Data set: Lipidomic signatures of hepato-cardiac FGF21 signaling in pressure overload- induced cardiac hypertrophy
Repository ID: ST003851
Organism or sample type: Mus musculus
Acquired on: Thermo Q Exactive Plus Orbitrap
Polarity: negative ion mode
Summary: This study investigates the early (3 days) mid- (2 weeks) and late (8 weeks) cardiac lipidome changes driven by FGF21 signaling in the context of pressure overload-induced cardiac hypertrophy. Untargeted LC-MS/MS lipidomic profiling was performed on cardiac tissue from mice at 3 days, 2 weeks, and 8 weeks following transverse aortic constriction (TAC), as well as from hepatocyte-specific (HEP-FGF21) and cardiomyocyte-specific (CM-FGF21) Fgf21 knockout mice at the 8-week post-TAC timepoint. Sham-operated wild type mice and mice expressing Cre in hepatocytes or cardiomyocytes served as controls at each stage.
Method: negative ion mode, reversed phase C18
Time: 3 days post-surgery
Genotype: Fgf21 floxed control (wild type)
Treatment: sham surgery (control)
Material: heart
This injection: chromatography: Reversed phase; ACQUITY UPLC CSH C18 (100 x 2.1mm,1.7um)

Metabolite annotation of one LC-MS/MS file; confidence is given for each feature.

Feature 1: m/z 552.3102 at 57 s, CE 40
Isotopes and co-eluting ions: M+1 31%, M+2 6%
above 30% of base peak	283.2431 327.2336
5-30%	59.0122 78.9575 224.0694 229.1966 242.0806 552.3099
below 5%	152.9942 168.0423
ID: C29H47NO7P-; most likely C29H48NO7P as [M-H]-. No structure assigned. Class: Glycerophospholipids. Confidence 0.97.
Peak assignments: 168.0423 C4H11NO4P-; 224.0694 C7H15NO5P-; 229.1966 C17H25-; 242.0806 C7H17NO6P-; 283.2431 C21H31-; 552.3099 C29H47NO7P- (precursor)
Structure candidates for C29H48NO7P [M-H]-, most likely first: CCC=CCC=CCC=CCC=CCC=CCC=CCCC(=O)OCC(O)COP(=O)(O)OCCN(C)C (in silico) (0.13); other (0.87)

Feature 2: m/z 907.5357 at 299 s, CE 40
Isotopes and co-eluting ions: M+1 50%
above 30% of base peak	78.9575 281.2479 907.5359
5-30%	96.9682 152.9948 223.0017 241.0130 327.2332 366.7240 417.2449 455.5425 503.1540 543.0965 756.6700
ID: Lipid: PI 18:1_22:6 (C49H81O13P, [M-H]-).
Peak assignments: 152.9948 C3H6O5P-; 223.0017 C6H8O7P-; 281.2479 C18H33O2-; 327.2332 C22H31O2-; 907.5359 C49H80O13P- (precursor)

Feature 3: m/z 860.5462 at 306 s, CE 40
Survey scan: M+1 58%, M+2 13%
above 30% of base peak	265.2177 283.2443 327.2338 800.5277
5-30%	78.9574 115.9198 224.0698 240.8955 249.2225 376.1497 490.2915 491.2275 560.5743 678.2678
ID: Ion formula probably C48H79NO10P-.
Peak assignments: 224.0698 C7H15NO5P-; 249.2225 C17H29O-; 265.2177 C17H29O2-

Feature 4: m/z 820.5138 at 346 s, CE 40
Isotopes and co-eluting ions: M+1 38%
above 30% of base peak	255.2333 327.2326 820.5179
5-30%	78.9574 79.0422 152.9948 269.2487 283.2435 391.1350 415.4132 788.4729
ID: Unassigned.

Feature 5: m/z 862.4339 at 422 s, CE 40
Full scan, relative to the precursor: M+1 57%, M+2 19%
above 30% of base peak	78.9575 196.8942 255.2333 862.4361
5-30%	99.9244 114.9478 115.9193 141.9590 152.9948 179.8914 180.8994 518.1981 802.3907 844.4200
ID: No confident match or formula.

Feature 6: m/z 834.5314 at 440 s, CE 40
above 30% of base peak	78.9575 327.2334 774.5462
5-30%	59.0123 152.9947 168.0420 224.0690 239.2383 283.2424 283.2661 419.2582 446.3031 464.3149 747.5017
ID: Ion formula C46H77NO10P-; adduct and structure open. Class: Glycerophospholipids. Confidence 0.95.
Peak assignments: 152.9947 C3H6O5P-; 168.0420 C4H11NO4P-; 224.0690 C7H15NO5P-; 239.2383 C16H31O-; 283.2424 C21H31-; 327.2334 C22H31O2-; 419.2582 C28H35O3-; 446.3031 C23H45NO5P-; 464.3149 C23H47NO6P-

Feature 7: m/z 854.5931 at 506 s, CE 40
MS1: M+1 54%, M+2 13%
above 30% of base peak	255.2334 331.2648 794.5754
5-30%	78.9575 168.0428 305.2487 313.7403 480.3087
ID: C47H85NO10P-; most likely C46H84NO8P as [M+HCOO]-. No structure assigned. Class: Glycerophospholipids. Confidence 0.98.
Peak assignments: 168.0428 C4H11NO4P-; 255.2334 C16H31O2-; 305.2487 C20H33O2-; 331.2648 C22H35O2-; 480.3087 C23H47NO7P-

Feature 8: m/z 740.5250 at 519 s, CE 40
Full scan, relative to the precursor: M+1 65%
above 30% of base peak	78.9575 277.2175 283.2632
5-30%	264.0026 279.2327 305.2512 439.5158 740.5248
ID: C41H75NO8P-; most likely C41H76NO8P as [M-H]-. No structure assigned. Class: Glycerophospholipids. Confidence 0.95.
Peak assignments: 277.2175 C18H29O2-; 279.2327 C18H31O2-; 283.2632 C18H35O2-; 740.5248 C41H75NO8P- (precursor)

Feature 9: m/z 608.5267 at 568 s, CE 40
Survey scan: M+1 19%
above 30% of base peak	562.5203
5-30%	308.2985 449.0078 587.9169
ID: Ion formula C37H70NO5-; adduct and structure open. Confidence 0.94.
Peak assignments: 562.5203 C36H68NO3- loss of CH2O2

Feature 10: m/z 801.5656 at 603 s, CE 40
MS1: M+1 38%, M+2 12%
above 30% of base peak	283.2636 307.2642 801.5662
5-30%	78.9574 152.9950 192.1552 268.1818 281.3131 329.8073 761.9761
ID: Level 3: PG 18:0_20:2 | C44H83O10P | [M-H]-. Double-bond positions are not determined.
Peak assignments: 152.9950 C3H6O5P-; 283.2636 C18H35O2-; 307.2642 C20H35O2-; 801.5662 C44H82O10P- (precursor)

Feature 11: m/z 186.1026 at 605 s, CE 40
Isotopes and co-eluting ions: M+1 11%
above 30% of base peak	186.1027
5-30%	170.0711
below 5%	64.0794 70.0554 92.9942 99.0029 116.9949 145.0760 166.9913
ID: Unassigned.

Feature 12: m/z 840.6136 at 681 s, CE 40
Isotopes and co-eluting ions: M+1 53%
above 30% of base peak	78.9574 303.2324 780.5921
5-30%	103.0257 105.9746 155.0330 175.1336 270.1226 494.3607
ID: C47H87NO9P-; most likely C46H86NO7P as [M+HCOO]-. No structure assigned. Class: Glycerophospholipids. Confidence 0.94.
Peak assignments: 175.1336 C9H19O3-; 303.2324 C20H31O2-; 494.3607 C25H53NO6P-; 780.5921 C45H83NO7P- loss of C2H4O2

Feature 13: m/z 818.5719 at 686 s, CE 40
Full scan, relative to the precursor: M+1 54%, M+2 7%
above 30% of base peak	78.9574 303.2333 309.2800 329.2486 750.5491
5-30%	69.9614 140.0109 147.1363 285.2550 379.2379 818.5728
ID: [M-H]- of PE 20:1_22:5, C47H82NO8P (rule-based lipid annotation). Chain lengths come from the fragments; sn-positions and double-bond positions are open.
Peak assignments: 140.0109 C2H7NO4P-; 303.2333 C20H31O2-; 309.2800 C20H37O2-; 329.2486 C22H33O2-; 818.5728 C47H81NO8P- (precursor)

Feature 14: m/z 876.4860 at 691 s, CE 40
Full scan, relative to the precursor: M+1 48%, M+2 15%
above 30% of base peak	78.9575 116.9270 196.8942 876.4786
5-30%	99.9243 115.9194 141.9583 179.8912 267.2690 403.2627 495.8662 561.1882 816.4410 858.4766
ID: No annotation.

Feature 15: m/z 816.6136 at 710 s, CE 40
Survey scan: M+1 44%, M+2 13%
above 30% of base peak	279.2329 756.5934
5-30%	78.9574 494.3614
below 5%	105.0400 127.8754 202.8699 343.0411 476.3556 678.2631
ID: C45H87NO9P-; most likely C44H86NO7P as [M+HCOO]-. No structure assigned. Class: Glycerophospholipids. Confidence 0.96.
Peak assignments: 279.2329 C18H31O2-; 494.3614 C25H53NO6P-

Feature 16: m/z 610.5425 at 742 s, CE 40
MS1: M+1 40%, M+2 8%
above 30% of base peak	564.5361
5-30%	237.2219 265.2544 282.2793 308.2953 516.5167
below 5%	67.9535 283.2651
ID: Ion formula C37H72NO5-; adduct and structure open. Class: Sphingolipids. Confidence 1.00.
Peak assignments: 237.2219 C16H29O-; 282.2793 C18H36NO-; 308.2953 C20H38NO-; 564.5361 C36H70NO3- loss of CH2O2

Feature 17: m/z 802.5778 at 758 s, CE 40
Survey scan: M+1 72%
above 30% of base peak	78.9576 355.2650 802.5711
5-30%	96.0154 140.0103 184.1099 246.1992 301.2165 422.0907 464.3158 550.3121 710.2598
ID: C47H81NO7P-; most likely C47H82NO7P as [M-H]-. No structure assigned. Class: Glycerophospholipids. Confidence 0.91.
Peak assignments: 184.1099 C6H19NO3P-; 301.2165 C20H29O2-; 464.3158 C30H42NO3-; 802.5711 C47H81NO7P- (precursor)

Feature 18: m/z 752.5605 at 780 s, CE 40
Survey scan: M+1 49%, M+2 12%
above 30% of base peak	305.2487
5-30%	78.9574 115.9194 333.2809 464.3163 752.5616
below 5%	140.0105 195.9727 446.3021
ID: C43H79NO7P-; most likely C43H80NO7P as [M-H]-. No structure assigned. Class: Glycerophospholipids. Confidence 0.92.
Peak assignments: 305.2487 C20H33O2-; 752.5616 C43H79NO7P- (precursor)

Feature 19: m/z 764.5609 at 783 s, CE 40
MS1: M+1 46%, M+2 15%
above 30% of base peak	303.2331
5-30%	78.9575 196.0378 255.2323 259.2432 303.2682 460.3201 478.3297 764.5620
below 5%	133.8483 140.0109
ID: C44H79NO7P-; most likely C44H80NO7P as [M-H]-. No structure assigned. Class: Glycerophospholipids. Confidence 0.98.
Peak assignments: 140.0109 C2H7NO4P-; 196.0378 C5H11NO5P-; 255.2323 C16H31O2-; 259.2432 C19H31-; 303.2331 C20H31O2-; 303.2682 C21H35O-; 460.3201 C24H47NO5P-; 478.3297 C24H49NO6P-; 764.5620 C44H79NO7P- (precursor)

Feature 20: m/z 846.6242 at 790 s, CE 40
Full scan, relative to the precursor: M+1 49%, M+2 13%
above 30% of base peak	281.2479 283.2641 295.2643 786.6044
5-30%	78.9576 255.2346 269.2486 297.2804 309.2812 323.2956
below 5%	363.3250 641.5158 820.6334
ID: phosphatidylcholine; PC 18:0_19:1; C45H88NO8P; [M+HCOO]-.
Peak assignments: 269.2486 C17H33O2-; 281.2479 C18H33O2-; 283.2641 C18H35O2-; 295.2643 C19H35O2-; 297.2804 C19H37O2-; 323.2956 C21H39O2-

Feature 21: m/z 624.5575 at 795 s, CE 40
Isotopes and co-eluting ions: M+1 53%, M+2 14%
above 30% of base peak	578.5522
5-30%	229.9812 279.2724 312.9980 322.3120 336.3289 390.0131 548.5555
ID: Ion formula C38H74NO5-; adduct and structure open. Class: Sphingolipids. Confidence 1.00.
Peak assignments: 322.3120 C21H40NO-; 578.5522 C37H72NO3- loss of CH2O2

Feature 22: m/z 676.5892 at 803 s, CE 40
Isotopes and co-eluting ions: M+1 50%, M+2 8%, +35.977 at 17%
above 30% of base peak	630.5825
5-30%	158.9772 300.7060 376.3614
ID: Ion formula C42H78NO5-; adduct and structure open. Confidence 0.90.
Peak assignments: 630.5825 C41H76NO3- loss of CH2O2

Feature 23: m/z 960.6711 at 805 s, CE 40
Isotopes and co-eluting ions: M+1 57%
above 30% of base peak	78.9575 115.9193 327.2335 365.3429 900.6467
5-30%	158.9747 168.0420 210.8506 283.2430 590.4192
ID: Level 3: PC 22:6_24:1 | C54H94NO8P | [M+HCOO]-.
Peak assignments: 168.0420 C4H11NO4P-; 283.2430 C21H31-; 327.2335 C22H31O2-; 365.3429 C24H45O2-; 900.6467 C53H91NO8P- loss of C2H4O2

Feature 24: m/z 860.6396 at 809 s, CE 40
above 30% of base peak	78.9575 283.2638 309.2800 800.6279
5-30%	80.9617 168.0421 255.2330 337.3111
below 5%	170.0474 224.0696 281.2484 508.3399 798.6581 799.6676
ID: C47H91NO10P-; most likely C46H90NO8P as [M+HCOO]-. No structure assigned. Class: Glycerophospholipids. Confidence 0.92.
Peak assignments: 168.0421 C4H11NO4P-; 255.2330 C16H31O2-; 283.2638 C18H35O2-; 309.2800 C20H37O2-; 337.3111 C22H41O2-; 508.3399 C25H51NO7P-

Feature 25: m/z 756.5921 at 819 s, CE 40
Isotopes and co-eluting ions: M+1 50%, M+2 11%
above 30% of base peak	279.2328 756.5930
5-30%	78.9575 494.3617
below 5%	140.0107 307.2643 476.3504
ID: C43H83NO7P-; most likely C43H84NO7P as [M-H]-. No structure assigned. Class: Glycerophospholipids. Confidence 0.99.
Peak assignments: 279.2328 C18H31O2-; 494.3617 C25H53NO6P-; 756.5930 C43H83NO7P- (precursor)

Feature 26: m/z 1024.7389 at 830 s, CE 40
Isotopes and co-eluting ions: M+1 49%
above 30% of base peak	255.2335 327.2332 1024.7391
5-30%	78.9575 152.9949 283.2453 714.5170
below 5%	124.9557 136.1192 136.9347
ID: C61H103NO9P-; most likely C61H104NO9P as [M-H]-. No structure assigned. Class: Glycerophospholipids. Confidence 0.94.
Peak assignments: 152.9949 C3H6O5P-; 255.2335 C16H31O2-; 327.2332 C22H31O2-; 1024.7391 C61H103NO9P- (precursor)
Structure candidates for C61H104NO9P [M-H]-, most likely first: CCC=CCC=CCC=CCC=CCC=CCC=CCCC(=O)OC(COC(=O)CCCCCCCCCCCCCCC)COP(=O)(O)OCCNC(=O)CCCCCCCC=CCC=CCCCCC (0.44); CCC=CCC=CCC=CCC=CCC=CCC=CCCC(=O)OCC(COP(=O)(O)OCCNC(=O)CCCCCCCC=CCC=CCCCCC)OC(=O)CCCCCCCCCCCCCCC (0.21); other (0.35)

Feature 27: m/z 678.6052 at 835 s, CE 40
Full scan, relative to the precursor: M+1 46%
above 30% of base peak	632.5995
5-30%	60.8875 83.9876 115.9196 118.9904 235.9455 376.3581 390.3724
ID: Ion formula C42H80NO5-; adduct and structure open. Class: Sphingolipids. Confidence 1.00.
Peak assignments: 376.3581 C25H46NO-; 632.5995 C41H78NO3- loss of CH2O2

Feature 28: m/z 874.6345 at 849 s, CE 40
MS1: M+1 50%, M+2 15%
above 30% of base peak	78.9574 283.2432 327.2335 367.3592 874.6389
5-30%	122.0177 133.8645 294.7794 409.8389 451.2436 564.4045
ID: [M-H]- of PE 46:6, C51H90NO8P. Confidence 0.98.
Peak assignments: 283.2432 C21H31-; 327.2335 C22H31O2-; 564.4045 C36H54NO4-; 874.6389 C51H89NO8P- (precursor)

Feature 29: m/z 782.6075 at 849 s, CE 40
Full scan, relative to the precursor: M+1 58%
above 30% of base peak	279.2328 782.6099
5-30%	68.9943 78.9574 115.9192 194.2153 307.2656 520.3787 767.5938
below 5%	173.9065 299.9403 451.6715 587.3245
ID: C45H85NO7P-; most likely C45H86NO7P as [M-H]-. No structure assigned. Class: Glycerophospholipids. Confidence 0.91.
Peak assignments: 279.2328 C18H31O2-; 782.6099 C45H85NO7P- (precursor)

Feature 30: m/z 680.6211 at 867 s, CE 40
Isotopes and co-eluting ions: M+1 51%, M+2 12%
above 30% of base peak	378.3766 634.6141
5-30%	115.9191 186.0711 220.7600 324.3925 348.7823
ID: Ion formula C42H82NO5-; adduct and structure open. Class: Sphingolipids. Confidence 1.00.
Peak assignments: 634.6141 C41H80NO3- loss of CH2O2

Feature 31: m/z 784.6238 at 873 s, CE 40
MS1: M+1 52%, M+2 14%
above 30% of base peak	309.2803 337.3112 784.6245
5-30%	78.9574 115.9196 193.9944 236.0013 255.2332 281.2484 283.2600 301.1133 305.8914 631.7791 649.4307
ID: C45H87NO7P-; most likely C45H88NO7P as [M-H]-. No structure assigned. Class: Glycerophospholipids. Confidence 0.96.
Peak assignments: 255.2332 C16H31O2-; 281.2484 C18H33O2-; 309.2803 C20H37O2-; 337.3112 C22H41O2-; 784.6245 C45H87NO7P- (precursor)
